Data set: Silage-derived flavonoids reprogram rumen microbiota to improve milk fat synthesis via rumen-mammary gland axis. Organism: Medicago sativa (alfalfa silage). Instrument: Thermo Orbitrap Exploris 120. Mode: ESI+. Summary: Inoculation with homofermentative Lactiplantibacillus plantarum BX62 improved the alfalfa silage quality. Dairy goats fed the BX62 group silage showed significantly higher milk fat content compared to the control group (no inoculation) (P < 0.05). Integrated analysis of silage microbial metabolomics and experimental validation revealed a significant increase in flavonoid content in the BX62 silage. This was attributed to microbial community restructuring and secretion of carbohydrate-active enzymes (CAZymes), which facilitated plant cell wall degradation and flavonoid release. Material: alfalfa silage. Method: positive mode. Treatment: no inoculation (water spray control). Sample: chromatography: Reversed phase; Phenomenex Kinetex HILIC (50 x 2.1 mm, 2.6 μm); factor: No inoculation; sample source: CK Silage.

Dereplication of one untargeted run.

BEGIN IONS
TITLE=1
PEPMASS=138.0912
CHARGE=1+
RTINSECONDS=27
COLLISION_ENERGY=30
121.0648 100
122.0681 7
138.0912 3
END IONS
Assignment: The ion is C8H12NO+. (p = 1.00).
Assigned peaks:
m/z 121.0648 C8H9O+ (loss of NH3)
m/z 138.0912 C8H12NO+ precursor

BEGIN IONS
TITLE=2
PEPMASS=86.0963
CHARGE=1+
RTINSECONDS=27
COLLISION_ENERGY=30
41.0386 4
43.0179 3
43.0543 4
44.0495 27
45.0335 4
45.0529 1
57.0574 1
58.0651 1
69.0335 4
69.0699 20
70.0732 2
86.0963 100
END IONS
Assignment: The ion is C5H12N+. (p = 1.00).
Assigned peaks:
m/z 41.0386 C3H5+ (loss of C2H7N)
m/z 43.0543 C3H7+ (loss of C2H5N)
m/z 44.0495 C2H6N+ (loss of C3H6)
m/z 69.0699 C5H9+ (loss of NH3)
m/z 86.0963 C5H12N+ precursor

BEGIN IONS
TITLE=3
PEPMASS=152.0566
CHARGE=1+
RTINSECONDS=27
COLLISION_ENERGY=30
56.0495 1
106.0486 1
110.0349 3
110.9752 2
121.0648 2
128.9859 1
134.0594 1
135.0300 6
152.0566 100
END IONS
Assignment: The ion is C5H6N5O+. (p = 1.00).
Assigned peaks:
m/z 56.0495 C3H6N+ (loss of C2N4O)
m/z 110.0349 C4H4N3O+ (loss of CH2N2)
m/z 135.0300 C5H3N4O+ (loss of NH3)
m/z 152.0566 C5H6N5O+ precursor

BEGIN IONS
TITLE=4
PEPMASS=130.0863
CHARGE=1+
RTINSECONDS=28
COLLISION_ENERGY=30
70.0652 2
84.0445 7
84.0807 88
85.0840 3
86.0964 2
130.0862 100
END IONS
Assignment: The ion is C6H12NO2+. (p = 1.00).
Assigned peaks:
m/z 84.0445 C4H6NO+ (loss of C2H6O)
m/z 84.0807 C5H10N+ (loss of CH2O2)
m/z 130.0862 C6H12NO2+ precursor

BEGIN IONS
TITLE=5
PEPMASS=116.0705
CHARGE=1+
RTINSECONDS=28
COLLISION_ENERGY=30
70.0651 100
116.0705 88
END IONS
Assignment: The ion is C5H10NO2+. May be an in-source fragment. (p = 1.00).
Assigned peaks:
m/z 70.0651 C4H8N+ (loss of CH2O2)
m/z 116.0705 C5H10NO2+ precursor

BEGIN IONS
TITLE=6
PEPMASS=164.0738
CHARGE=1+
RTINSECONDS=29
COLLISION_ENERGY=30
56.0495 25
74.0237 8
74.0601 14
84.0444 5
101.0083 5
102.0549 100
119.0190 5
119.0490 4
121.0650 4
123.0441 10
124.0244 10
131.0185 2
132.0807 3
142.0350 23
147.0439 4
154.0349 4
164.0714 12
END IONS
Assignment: C6H14NO2S, seen as [M]+; assigned to S-methylmethionine, C[S+](C)CCC(N)C(=O)O. Likely class: Carboxylic acids and derivatives. (p = 0.91).
Assigned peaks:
m/z 56.0495 C3H6N+
m/z 74.0237 C2H4NO2+ (loss of C4H10S)
m/z 74.0601 C3H8NO+ (loss of C3H6OS)
m/z 84.0444 C4H6NO+ (loss of C2H8OS)
m/z 102.0549 C4H8NO2+ from *CCC(N)C(=O)O
Chance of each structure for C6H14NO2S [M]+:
S-methylmethionine, C[S+](C)CCC(N)C(=O)O (0.91)
none of these (0.09)

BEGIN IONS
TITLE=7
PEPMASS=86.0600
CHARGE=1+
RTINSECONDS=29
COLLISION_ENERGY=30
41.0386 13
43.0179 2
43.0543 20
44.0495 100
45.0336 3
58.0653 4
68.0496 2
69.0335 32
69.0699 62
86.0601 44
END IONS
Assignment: C4H8NO+; most likely C4H7NO as [M+H]+. No structure assigned. (p = 0.98).
Assigned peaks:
m/z 41.0386 C3H5+ (loss of CH3NO)
m/z 43.0543 C3H7+ (loss of HNCO)
m/z 44.0495 C2H6N+ (loss of C2H2O)
m/z 69.0335 C4H5O+ (loss of NH3)
m/z 86.0601 C4H8NO+ precursor

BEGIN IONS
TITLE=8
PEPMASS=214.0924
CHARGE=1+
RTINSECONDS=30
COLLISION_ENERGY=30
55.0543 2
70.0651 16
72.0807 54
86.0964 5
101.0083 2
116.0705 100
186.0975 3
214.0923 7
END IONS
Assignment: Formula only (level 4): ion C6H16NO7+; adduct uncertain.
Assigned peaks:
m/z 70.0651 C4H8N+
m/z 72.0807 C4H10N+
m/z 116.0705 C5H10NO2+ (loss of CH6O5)
m/z 214.0923 C6H16NO7+ precursor

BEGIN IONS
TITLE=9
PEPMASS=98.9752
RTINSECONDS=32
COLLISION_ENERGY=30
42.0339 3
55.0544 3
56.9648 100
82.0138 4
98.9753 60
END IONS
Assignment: Unknown.

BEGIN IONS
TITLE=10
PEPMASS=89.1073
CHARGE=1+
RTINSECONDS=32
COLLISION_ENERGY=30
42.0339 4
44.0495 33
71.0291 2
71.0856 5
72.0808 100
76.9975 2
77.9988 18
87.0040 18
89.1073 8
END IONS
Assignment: C4H13N2+; most likely C4H12N2 as [M+H]+. No structure assigned. Likely class: Organonitrogen compounds. (p = 0.97).
Assigned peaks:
m/z 44.0495 C2H6N+ (loss of C2H7N)
m/z 72.0808 C4H10N+ (loss of NH3)
m/z 89.1073 C4H13N2+ precursor
Chance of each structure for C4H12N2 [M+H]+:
N-Ethylethylenediamine, CCNCCN (0.10)
Putrescine, NCCCCN (0.10)
none of these (0.80)

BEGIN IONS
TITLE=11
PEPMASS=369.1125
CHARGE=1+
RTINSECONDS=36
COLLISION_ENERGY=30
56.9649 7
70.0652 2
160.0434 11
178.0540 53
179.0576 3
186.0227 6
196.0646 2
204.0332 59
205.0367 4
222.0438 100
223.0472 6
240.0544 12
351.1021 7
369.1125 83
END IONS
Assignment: Unknown.

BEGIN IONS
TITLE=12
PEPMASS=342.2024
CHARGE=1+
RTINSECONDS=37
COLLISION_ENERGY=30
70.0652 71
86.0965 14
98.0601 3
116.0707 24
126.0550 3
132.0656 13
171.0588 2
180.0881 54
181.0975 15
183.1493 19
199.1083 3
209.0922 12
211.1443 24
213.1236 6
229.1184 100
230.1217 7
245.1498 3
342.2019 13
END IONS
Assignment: C16H28N3O5+; most likely C16H27N3O5 as [M+H]+. No structure assigned. (p = 1.00).
Assigned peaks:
m/z 70.0652 C4H8N+
m/z 86.0965 C5H12N+
m/z 116.0707 C5H10NO2+
m/z 132.0656 C5H10NO3+
m/z 181.0975 C9H13N2O2+
m/z 183.1493 C10H19N2O+
m/z 209.0922 C10H13N2O3+
m/z 211.1443 C11H19N2O2+
m/z 213.1236 C10H17N2O3+
m/z 229.1184 C10H17N2O4+
m/z 342.2019 C16H28N3O5+ precursor
Chance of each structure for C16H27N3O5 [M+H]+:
CC(C)CC(N)C(=O)N1CCCC1C(=O)N1CC(O)CC1C(=O)O (0.09)
CCC(C)C(N)C(=O)N1CCCC1C(=O)N1CC(O)CC1C(=O)O (in silico) (0.03)
none of these (0.88)
